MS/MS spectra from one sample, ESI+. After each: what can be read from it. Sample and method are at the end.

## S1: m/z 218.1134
218.114=100 C8H16N3O4+ precursor, 74.061=79 C3H8NO+, 95.061=78 C5H7N2+, 84.081=56 C5H10N+, 141.055=44 C7H9O3+ (CH7N3O lost)
158.081=42 C7H12NO3+ (CH4N2O lost), 116.071=40 C5H10NO2+, 140.071=32 C7H10NO2+ (CH6N2O2 lost), 129.102=29 C6H13N2O+ (C2H3NO3 lost), 130.086=24 C6H12NO2+ (C2H4N2O2 lost)
70.066=24 C4H8N+, 72.081=24 C4H10N+, 86.097=23 C5H12N+, 147.113=20 C6H15N2O2+ (C2HNO2 lost), 118.087=18 C5H12NO2+
123.092=18 C7H11N2+ (CH5NO4 lost), 112.076=18 C6H10NO+, 173.128=14, 172.080=13, 200.103=12 C8H14N3O3+ (H2O lost)
200.082=10, 56.050=10 C3H6N+
Identity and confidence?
C8H16N3O4+; most likely C8H15N3O4 as [M+H]+. No structure assigned. Estimated probability 0.91. Retention 0.4 min.

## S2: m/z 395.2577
255.211=100 C19H27+, 395.254=39 C26H35O3+ precursor, 161.132=26 C12H17+, 159.117=20 C12H15+, 81.070=17 C6H9+
147.117=16 C11H15+, 135.117=14 C10H15+, 173.133=11 C13H17+, 141.054=10 C7H9O3+, 93.070=10 C7H9+
119.086=9 C9H11+, 145.101=9 C11H13+, 133.102=9 C10H13+, 107.086=9 C8H11+, 95.086=8 C7H11+
175.149=8 C13H19+, 111.008=8 C5H3O3+, 109.102=7 C8H13+, 131.086=7 C10H11+, 121.102=7 C9H13+
199.148=7 C15H19+, 256.214=7
Identity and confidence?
Composition C26H35O3+; not identified further. Another ion of the same compound would help confirm this. Estimated probability 0.91. Retention 4.8 min.

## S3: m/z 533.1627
248.065=100 C11H13NaO5+•, 533.165=38 C24H30NaO12+ precursor, 291.085=33 C13H16NaO6+, 349.089=14 C15H18NaO8+, 189.052=11 C9H10NaO3+
261.075=7 C12H14NaO5+, 115.037=7 C3H8NaO3+, 381.116=6 C16H22NaO9+, 249.070=6, 233.045=5 C12H9O5+
465.081=4, 313.231=4, 140.986=4, 81.026=4, 239.734=4
189.002=4, 189.127=3, 157.931=3, 58.966=3, 55.065=3
Which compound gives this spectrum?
C24H30NaO12+; most likely C24H30O12 as [M+Na]+. No structure assigned. Estimated probability 0.90. Retention 3.2 min.

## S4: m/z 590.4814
334.241=100 C17H36NO3S+, 352.252=96 C17H38NO4S+, 124.007=62 C2H6NO3S+, 348.258=29 C18H38NO3S+, 366.268=23 C18H40NO4S+
95.086=16 C7H11+, 81.071=14 C6H9+, 109.102=10 C8H13+, 353.255=9, 97.102=9 C7H13+
105.996=8 C2H4NO2S+, 69.071=8 C5H9+, 83.086=8 C6H11+, 85.102=7 C6H13+, 57.071=6 C4H9+
572.468=6, 384.403=6, 67.055=6 C5H7+, 195.199=5, 218.974=5
82.970=4, 57.043=4
Best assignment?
C33H68NO5S+; most likely C33H67NO5S as [M+H]+. No structure assigned. Likely class: Fatty Acyls. Estimated probability 0.96. Retention 8.2 min.
Ranked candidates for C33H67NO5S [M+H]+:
  13% 2-(hexadecanoylamino)-3-hydroxyheptadecane-1-sulfonic acid, CCCCCCCCCCCCCCCC(=O)NC(CS(=O)(=O)O)C(O)CCCCCCCCCCCCCC
  3% CC(C)CCCCCCCCCCCCC(=O)NC(CS(=O)(=O)O)C(O)CCCCCCCCCCCC(C)C (in silico)
  84% something else

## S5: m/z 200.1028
200.104=100 C8H14N3O3+ precursor, 182.092=82 C8H12N3O2+ (H2O lost), 86.097=77 C5H12N+, 72.081=55 C4H10N+, 84.081=54 C5H10N+
70.066=54 C4H8N+, 129.103=39 C6H13N2O+ (C2HNO2 lost), 84.960=32, 153.102=30, 84.045=30 C4H6NO+
154.098=26 C7H12N3O+ (CH2O2 lost), 181.097=22, 142.086=22 C7H12NO2+ (CH2N2O lost), 105.004=19, 140.070=19 C7H10NO2+ (CH4N2O lost)
83.061=17 C4H7N2+, 138.103=16 C7H12N3+ (CH2O3 lost), 154.086=16, 141.102=15 C7H13N2O+ (CHNO2 lost), 112.076=14 C6H10NO+ (C2H4N2O2 lost)
172.083=13, 100.076=12 C5H10NO+
What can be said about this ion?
Composition C8H14N3O3+; not identified further. Estimated probability 0.99. Retention 0.4 min.

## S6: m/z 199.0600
199.060=100 C9H11O5+ precursor, 127.039=69 C6H7O3+ (C3H4O2 lost), 126.031=64 C6H6O3+•, 109.029=55 C6H5O2+ (C3H6O3 lost), 125.023=35 C6H5O3+ (C3H6O2 lost)
81.034=28 C5H5O+, 125.060=19 C7H9O2+ (C2H2O3 lost), 91.055=12 C7H7+, 79.889=5, 55.055=4 C4H7+
53.031=4
What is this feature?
C9H11O5+; most likely C9H10O5 as [M+H]+. No structure assigned. Estimated probability 0.95. Retention 3.2 min.

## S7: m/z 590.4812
352.252=100 C17H38NO4S+, 334.241=93 C17H36NO3S+, 124.007=71 C2H6NO3S+, 348.256=34, 366.267=33 C18H40NO4S+
81.071=18 C6H9+, 109.101=16 C8H13+, 95.086=13 C7H11+, 57.071=10, 572.465=10
97.102=10, 353.255=8, 69.071=8, 71.086=7, 516.345=7
67.055=7, 335.244=7, 55.055=7, 329.862=6, 95.008=6
91.955=5
Best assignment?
[M+H]+ of C33H67NO5S; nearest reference CCCCCCCCCCCCCCCC(O)C(CS(=O)(=O)O)NC(=O)CCCCCCCCCCCCCC, or a close isomer. Chain isomers are possible. Retention 8.7 min.

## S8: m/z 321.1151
214.135=100 C15H18O+•, 241.122=84 C16H17O2+ (CH4O2S lost), 293.120=73 C16H21O3S+ (CO lost), 186.104=54 C13H14O+•, 321.116=52 C17H21O4S+ precursor
241.053=37 C11H13O4S+ (C6H8 lost), 265.089=36 C14H17O3S+ (C3H4O lost), 213.127=35 C15H17O+, 162.068=35 C10H10O2+•, 242.130=33 C16H18O2+•
199.112=24 C14H15O+, 187.076=13 C12H11O2+, 173.096=7 C12H13O+, 258.125=7, 215.139=7
159.080=6 C11H11O+, 294.125=6, 200.119=6, 279.105=5 C15H19O3S+ (C2H2O lost), 55.055=5 C4H7+
196.098=5, 172.088=4
Best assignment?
Precursor ion composition C17H21O4S+; no structure assigned. Retention 3.2 min.

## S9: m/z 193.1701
123.092=100 C7H11N2+ (C5H10 lost), 193.170=83 C12H21N2+ precursor, 135.044=26, 133.101=17 C10H13+ (C2H8N2 lost), 71.086=15 C5H11+
58.066=10 C3H8N+, 124.095=4, 147.117=4, 147.063=2, 84.960=2
105.070=2, 52.946=1, 52.901=1, 54.060=1
What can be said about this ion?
Ion formula probably C12H21N2+. Estimated probability 0.88. Retention 2.3 min.

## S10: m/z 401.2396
100.076=100 C5H10NO+, 258.182=64 C12H24N3O3+, 116.071=63 C5H10NO2+, 159.113=61 C7H15N2O2+, 286.176=39 C13H24N3O4+
186.124=27 C8H16N3O2+, 72.082=25 C4H10N+, 187.108=19 C8H15N2O3+, 215.139=12 C10H19N2O3+, 169.098=12 C8H13N2O2+
86.097=8 C5H12N+, 167.070=8 C9H11O3+, 70.066=8 C4H8N+, 199.144=8 C10H19N2O2+, 243.052=7
115.091=7, 200.781=6, 118.844=6, 251.225=6, 192.143=6
Identity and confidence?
C18H33N4O6+; most likely C18H32N4O6 as [M+H]+. No structure assigned. Likely class: Carboxylic acids and derivatives. Estimated probability 0.97. Retention 2.3 min.

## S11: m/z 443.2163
177.055=100 C10H9O3+, 267.171=35 C14H23N2O3+, 145.028=28 C9H5O2+, 250.144=12 C14H20NO3+, 178.058=6
72.082=5, 137.060=3, 107.086=2, 425.263=2, 248.067=2
268.175=2, 95.086=2, 81.071=2, 279.211=2, 157.102=2
93.070=2, 145.102=2, 133.101=2, 293.150=1 C15H21N2O4+, 117.033=1 C8H5O+
159.116=1, 397.278=1
Which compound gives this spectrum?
Level 3: related to the [M+H]+ ion of Diferuloyl putrescine, COc1cc(C=CC(=O)NCCCCNC(=O)C=Cc2ccc(O)c(OC)c2)ccc1O, with +H2 (+2.0157 Da). (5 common, 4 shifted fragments) That gives C24H30N2O6 ([M+H]+). Most simply two more hydrogens (a reduced form), position undetermined. The scaffold is a hypothesis. Retention 3.6 min.

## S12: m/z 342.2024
342.202=100 C16H28N3O5+ precursor, 110.072=55 C5H8N3+, 156.077=25 C6H10N3O2+, 296.197=22 C15H26N3O3+ (CH2O2 lost), 95.061=9 C5H7N2+
84.081=9 C5H10N+
What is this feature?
C16H28N3O5+; most likely C16H27N3O5 as [M+H]+. No structure assigned. Estimated probability 0.88. Retention 0.6 min.
Ranked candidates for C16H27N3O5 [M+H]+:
  16% O=C(CC(O)CCCCCCCO)NC(Cc1cnc[nH]1)C(=O)O (in silico)
  84% something else

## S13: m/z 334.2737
334.274=100 C21H36NO2+ precursor, 119.086=95 C9H11+, 210.112=40, 91.055=31 C7H7+, 242.211=15 C14H28NO2+ (C7H8 lost)
149.096=12 C10H13O+, 58.066=11 C3H8N+, 166.087=11 C9H12NO2+, 214.180=10 C12H24NO2+, 157.101=10 C12H13+
243.176=8, 126.091=8 C7H12NO+, 121.101=7 C9H13+, 95.086=7 C7H11+, 209.132=6
147.117=6 C11H15+, 107.086=5 C8H11+, 105.855=5
Best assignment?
Composition C21H36NO2+; not identified further. Estimated probability 1.00. Retention 4.4 min.

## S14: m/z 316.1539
121.065=100 C8H9O+, 137.060=44 C8H9O2+, 138.091=28 C8H12NO+, 316.155=11 C18H22NO4+ precursor, 145.102=8 C11H13+
95.086=7 C7H11+, 107.086=7 C8H11+, 93.070=7 C7H9+, 147.117=6 C11H15+, 105.070=6 C8H9+
81.071=5 C6H9+
What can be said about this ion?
Composition C18H22NO4+; not identified further. Likely class: Phenols. Estimated probability 1.00. Retention 3.4 min.

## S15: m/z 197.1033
197.104=100 C8H13N4O2+ precursor, 138.055=36 C7H8NO2+ (CH5N3 lost), 94.066=30 C6H8N+, 60.056=21, 137.071=21 C7H9N2O+ (CH4N2O lost)
120.045=16 C7H6NO+ (CH7N3O lost), 136.087=11 C7H10N3+ (CH3NO2 lost), 153.114=10 C7H13N4+ (CO2 lost), 137.107=10, 155.082=6 C7H11N2O2+ (CH2N2 lost)
162.066=5 C8H8N3O+ (H2O + NH3 lost), 111.092=5 C6H11N2+ (C2H2N2O2 lost), 84.045=4 C4H6NO+, 86.097=4 C5H12N+, 123.044=3
84.081=3 C5H10N+, 179.094=3 C8H11N4O+ (H2O lost), 70.066=3 C4H8N+, 138.091=2, 138.111=2
97.077=2 C5H9N2+, 168.102=2
What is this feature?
Ion formula probably C8H13N4O2+. Estimated probability 0.75. Retention 0.5 min.

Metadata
Source: Rattus norvegicus
Instrument: Q Exactive
Run details: time: time point 3; material: feces; method: C18 reverse phase, positive mode, Q Exactive; latitude and longitude as deposited: 42.06 N, 87.67 W; extract: methanol-water methanol-water (1:1); sleep: ad libitum; treatment: control diet; strain: Sprague Dawley
Data set: ONR Primary - Stool and Plasma
Keywords: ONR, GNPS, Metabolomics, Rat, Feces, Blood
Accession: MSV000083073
